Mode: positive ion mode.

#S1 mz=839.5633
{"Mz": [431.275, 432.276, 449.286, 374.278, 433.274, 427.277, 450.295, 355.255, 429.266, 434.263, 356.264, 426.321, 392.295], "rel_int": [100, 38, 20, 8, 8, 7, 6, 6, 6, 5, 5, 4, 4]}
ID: Composition C48H80NaO10+; not identified further. Likely class: Steroids and steroid derivatives. (p = 1.00). It comes off at 290 s.

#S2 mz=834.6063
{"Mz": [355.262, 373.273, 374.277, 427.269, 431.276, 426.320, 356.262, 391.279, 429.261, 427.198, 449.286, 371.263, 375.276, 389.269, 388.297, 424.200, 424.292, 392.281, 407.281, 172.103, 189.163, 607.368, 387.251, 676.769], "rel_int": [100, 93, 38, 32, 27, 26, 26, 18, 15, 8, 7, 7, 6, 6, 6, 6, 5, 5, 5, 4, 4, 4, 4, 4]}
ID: Composition C48H84NO10+; not identified further. Likely class: Steroids and steroid derivatives. (p = 0.97). It comes off at 290 s.

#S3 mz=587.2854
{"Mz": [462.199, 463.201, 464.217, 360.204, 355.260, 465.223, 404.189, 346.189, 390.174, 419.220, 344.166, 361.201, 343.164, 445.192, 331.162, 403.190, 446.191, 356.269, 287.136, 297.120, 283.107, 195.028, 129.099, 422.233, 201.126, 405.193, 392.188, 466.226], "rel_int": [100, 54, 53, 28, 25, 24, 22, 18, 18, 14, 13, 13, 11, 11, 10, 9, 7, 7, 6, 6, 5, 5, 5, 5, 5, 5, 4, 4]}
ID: C33H39N4O6+; most likely C33H38N4O6 as [M+H]+. No structure assigned. Likely class: Tetrapyrroles and derivatives. (p = 0.93). It comes off at 297 s.
Candidates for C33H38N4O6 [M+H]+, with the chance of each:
- C=CC1=C(C)C(Cc2[nH]c(C=c3[nH]c(=CC4=NC(=O)C(C)C4=CC)c(C)c3CCC(=O)O)c(CCC(=O)O)c2C)NC1=O 0.30
- other 0.70

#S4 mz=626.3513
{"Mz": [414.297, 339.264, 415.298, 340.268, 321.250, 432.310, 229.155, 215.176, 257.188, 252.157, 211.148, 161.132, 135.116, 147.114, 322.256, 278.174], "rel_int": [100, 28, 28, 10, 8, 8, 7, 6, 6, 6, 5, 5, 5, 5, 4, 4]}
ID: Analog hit: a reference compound | CC(CCC(=O)O)C1CCC2C3CCC4CC(OC5OC(C(=O)O)C(O)C(O)C5O)CCC4(C)C3CC(O)C12C | [M+H]+ | delta +57.0215 | +C2H3NO. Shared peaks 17, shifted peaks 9. So [M+H]+ of C32H51NO11. Treat the relationship as a lead only. It comes off at 303 s.

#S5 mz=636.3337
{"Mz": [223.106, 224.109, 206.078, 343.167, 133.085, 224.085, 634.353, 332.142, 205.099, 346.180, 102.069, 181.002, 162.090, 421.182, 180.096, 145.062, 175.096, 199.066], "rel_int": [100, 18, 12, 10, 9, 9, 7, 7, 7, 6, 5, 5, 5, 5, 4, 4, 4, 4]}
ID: No confident match or formula. It comes off at 306 s.

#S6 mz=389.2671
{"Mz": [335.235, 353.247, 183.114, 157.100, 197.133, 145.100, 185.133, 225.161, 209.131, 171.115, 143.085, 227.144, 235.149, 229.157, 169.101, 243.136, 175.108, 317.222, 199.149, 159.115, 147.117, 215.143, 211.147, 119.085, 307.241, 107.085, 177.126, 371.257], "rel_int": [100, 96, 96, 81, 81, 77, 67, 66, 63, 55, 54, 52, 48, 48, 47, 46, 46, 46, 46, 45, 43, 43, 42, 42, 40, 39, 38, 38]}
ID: Composition C24H37O4+; not identified further. Likely class: Steroids and steroid derivatives. (p = 1.00). It comes off at 309 s.

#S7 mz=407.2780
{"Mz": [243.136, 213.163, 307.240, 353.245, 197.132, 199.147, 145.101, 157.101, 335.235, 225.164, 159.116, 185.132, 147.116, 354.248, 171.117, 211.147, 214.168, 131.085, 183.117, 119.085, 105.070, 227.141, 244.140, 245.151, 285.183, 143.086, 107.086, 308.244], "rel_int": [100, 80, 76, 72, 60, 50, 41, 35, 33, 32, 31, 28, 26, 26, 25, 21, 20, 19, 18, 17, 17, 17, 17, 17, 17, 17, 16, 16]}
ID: [M+H]+ of 3-alpha-7-beta-12-keto (C24H38O5); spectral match. CC(CCC(=O)O)C1CCC2C3C(O)CC4CC(O)CCC4(C)C3CC(=O)C12C. Belongs to Steroids and steroid derivatives. It comes off at 310 s.

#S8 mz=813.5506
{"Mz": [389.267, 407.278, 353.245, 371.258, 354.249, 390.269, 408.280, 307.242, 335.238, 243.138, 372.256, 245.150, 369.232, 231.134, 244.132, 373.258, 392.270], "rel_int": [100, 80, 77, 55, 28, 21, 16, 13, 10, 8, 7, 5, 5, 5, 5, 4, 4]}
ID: Composition C48H77O10+; not identified further. Likely class: Steroids and steroid derivatives. (p = 1.00). It comes off at 310 s.

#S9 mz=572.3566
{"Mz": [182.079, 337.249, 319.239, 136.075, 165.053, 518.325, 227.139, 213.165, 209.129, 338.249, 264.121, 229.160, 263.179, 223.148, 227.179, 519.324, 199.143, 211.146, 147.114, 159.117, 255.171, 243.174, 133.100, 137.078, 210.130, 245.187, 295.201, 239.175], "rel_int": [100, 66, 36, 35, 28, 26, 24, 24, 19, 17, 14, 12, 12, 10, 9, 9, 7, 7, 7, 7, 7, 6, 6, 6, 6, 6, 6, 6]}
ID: Formula C33H49NO7, ion [M+H]+. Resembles Tyr-CA (CC(CCC(=O)NC(Cc1ccc(O)cc1)C(=O)O)C1CCC2C3C(O)CC4CC(O)CCC4(C)C3CC(O)C12C) but not peak for peak; possibly an isomer. It comes off at 315 s.

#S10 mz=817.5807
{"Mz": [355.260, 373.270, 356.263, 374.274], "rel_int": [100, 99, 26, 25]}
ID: Composition C48H81O10+; not identified further. Likely class: Steroids and steroid derivatives. (p = 1.00). It comes off at 325 s.

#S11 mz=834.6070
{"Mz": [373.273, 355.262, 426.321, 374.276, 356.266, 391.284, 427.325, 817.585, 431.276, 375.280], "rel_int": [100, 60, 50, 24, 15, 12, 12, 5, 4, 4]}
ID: Composition C48H84NO10+; not identified further. Likely class: Steroids and steroid derivatives. (p = 0.97). It comes off at 325 s.

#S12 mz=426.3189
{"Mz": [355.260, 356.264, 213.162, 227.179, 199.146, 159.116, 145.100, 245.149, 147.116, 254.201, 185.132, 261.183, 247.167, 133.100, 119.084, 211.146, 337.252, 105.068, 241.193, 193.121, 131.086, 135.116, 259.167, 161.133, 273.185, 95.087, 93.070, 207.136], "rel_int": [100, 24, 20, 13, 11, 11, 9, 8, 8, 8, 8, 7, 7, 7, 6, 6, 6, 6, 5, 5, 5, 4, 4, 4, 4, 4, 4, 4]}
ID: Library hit: cholic acid; C24H40O5; [M+NH4]+; CC(CCC(=O)O)C1CCC2C3C(O)CC4CC(O)CCC4(C)C3CC(O)C12C. Belongs to Lipids and lipid-like molecules / Steroids and steroid derivatives. Possibly an in-source product of S11. It comes off at 326 s.

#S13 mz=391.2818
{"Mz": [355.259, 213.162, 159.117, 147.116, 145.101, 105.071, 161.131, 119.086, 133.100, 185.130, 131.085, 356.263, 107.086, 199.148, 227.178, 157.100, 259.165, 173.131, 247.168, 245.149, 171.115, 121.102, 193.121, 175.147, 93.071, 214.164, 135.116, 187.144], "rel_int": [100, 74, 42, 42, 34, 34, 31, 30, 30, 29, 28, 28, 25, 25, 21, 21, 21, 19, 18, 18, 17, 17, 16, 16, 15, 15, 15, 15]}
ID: C24H39O4+; most likely C24H38O4 as [M+H]+. No structure assigned. Likely class: Steroids and steroid derivatives. (p = 0.78). It comes off at 326 s.
Candidates, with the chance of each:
- CC(CCC(=O)O)C1CCC2C3CC(=O)C4CC(O)CCC4(C)C3CCC12C as [M+H]+ 0.16
- 3beta,7beta-Dihydroxychol-5-en-24-oic Acid, CC(CCC(=O)O)C1CCC2C3C(O)C=C4CC(O)CCC4(C)C3CCC12C as [M+H]+ 0.06
- Muricholic acid, CC(CCC(=O)O)C1CCC2C3C(O)C(O)C4CC(O)CCC4(C)C3CCC12C as [M+H-H2O]+ 0.04
- 12alpha-hydroxy-3-oxo-5beta-cholan-24-oate, CC(CCC(=O)O)C1CCC2C3CCC4CC(=O)CCC4(C)C3CC(O)C12C as [M+H]+ 0.04
- other 0.70

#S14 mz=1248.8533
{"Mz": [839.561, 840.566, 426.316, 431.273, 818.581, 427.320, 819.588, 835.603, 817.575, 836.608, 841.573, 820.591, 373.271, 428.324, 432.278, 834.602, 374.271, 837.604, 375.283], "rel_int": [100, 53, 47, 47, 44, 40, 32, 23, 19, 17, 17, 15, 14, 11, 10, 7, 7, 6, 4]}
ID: Unknown. It comes off at 328 s.

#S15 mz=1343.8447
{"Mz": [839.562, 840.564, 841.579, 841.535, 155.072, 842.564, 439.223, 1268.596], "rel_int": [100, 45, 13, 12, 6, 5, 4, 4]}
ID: Unknown. It comes off at 329 s.

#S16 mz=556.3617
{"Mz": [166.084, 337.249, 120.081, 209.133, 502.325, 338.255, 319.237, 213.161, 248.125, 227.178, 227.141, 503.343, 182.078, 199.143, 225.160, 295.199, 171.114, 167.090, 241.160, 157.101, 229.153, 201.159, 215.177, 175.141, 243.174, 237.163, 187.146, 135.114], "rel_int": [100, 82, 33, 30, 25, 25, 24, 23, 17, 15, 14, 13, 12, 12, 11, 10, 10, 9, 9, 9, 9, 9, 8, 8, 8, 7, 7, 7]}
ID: Level 3: C33H49NO6 | [M+H]+ | Phe-CA or isomer | CC(CCC(=O)NC(Cc1ccccc1)C(=O)O)C1CCC2C3C(O)CC4CC(O)CCC4(C)C3CC(O)C12C Ambiguous: Phe-gMCA (CC(CCC(=O)NC(Cc1ccccc1)C(=O)O)C1CCC2C3C(O)C(O)C4CC(O)CCC4(C)C3CCC12C) fits too. It comes off at 349 s.

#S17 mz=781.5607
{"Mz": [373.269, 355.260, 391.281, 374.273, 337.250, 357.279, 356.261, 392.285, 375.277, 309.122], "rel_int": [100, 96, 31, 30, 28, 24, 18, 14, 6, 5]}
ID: Composition C48H77O8+; not identified further. Likely class: Steroids and steroid derivatives. (p = 1.00). It comes off at 353 s.
Candidates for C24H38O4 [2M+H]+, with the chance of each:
- 12-Ketolithocholic acid, CC(CCC(=O)O)C1CCC2C3CCC4CC(O)CCC4(C)C3CC(=O)C12C 0.30
- other 0.70

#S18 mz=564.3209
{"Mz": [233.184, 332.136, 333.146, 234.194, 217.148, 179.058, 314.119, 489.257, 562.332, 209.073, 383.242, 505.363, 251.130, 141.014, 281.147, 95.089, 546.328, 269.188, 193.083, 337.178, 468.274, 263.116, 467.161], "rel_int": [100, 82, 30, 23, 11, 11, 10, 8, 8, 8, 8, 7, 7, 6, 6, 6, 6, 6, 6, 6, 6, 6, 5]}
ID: Unassigned. It comes off at 355 s.

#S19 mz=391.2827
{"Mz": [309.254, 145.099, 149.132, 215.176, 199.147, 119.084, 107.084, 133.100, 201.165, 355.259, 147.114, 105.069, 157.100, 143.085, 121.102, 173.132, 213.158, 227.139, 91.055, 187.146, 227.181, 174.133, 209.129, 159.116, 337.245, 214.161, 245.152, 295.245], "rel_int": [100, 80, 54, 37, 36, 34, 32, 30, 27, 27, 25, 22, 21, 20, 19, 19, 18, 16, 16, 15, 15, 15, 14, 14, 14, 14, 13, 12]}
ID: Level 3: C24H38O4 | [M+H]+ | 12-Ketolithocholic acid or isomer | CC(CCC(=O)O)C1CCC2C3CCC4CC(O)CCC4(C)C3CC(=O)C12C. (Lipids and lipid-like molecules > Steroids and steroid derivatives). It comes off at 359 s.

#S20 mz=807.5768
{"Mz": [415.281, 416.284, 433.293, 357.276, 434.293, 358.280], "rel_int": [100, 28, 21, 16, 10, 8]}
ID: Composition C48H80NaO8+; not identified further. Likely class: Steroids and steroid derivatives. (p = 0.97). It comes off at 370 s.

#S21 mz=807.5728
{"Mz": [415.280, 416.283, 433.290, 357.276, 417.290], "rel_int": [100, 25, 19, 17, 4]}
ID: Composition C48H80NaO8+; not identified further. Likely class: Steroids and steroid derivatives. (p = 1.00). It comes off at 371 s.

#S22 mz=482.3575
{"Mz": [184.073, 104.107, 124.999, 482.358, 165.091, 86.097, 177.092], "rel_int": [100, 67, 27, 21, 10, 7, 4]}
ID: C24H52NO6P, [M+H]+: LPC O-16:0 or an isomer (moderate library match). Belongs to ether lysophosphatidylcholine. It comes off at 410 s.

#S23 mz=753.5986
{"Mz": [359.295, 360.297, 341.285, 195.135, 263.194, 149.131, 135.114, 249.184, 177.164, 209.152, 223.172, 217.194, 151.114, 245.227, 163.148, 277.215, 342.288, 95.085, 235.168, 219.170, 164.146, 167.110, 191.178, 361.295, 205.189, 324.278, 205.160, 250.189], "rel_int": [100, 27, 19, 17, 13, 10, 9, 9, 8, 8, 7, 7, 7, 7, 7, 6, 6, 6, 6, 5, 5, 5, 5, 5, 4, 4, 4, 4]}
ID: Composition C48H81O6+; not identified further. Likely class: Steroids and steroid derivatives. (p = 1.00). It comes off at 438 s.

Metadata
Listed for the study as a whole: Homo sapiens, Bacteria
Instrument: Orbitrap Fusion
Preparation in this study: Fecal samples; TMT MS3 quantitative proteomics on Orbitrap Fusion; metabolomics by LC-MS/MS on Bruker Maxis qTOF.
Study design: Fecal samples from patients with ulcerative colitis of varying endoscopic severity were profiled by metabolomics and TMT metaproteomics. The design compares severity groups (UC 1 to 5) based on clinical endoscopic scores.
Data set: UC Severity Multiomics MSV000082094
